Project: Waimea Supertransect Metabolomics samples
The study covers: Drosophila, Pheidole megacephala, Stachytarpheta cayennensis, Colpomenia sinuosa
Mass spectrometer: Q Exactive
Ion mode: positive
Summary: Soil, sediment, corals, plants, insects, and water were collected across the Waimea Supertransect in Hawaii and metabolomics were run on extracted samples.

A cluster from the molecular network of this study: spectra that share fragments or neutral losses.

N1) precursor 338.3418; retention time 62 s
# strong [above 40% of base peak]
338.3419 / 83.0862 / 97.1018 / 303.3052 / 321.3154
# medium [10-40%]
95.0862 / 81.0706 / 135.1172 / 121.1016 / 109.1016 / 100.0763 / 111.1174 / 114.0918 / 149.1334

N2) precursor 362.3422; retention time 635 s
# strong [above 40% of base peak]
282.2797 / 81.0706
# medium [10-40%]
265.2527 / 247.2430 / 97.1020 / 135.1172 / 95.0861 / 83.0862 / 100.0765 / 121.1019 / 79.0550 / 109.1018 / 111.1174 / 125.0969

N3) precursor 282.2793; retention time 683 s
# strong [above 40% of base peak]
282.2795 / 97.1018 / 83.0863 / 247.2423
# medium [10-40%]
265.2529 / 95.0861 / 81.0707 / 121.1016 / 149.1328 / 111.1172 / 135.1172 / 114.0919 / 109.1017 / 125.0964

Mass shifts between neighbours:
N1 vs N3: delta m/z 56.0626, +C4H8
N2 vs N3: delta m/z 80.0630, +C6H8

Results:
N1: Likely formula C22H43NO ([M+H]+, ion C22H44NO+). Class: Fatty Acyls.
N3: FA 18:1 amide, C18H35NO, [M+H]+ (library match).
N2: Likely formula C24H43NO ([M+H]+, ion C24H44NO+).
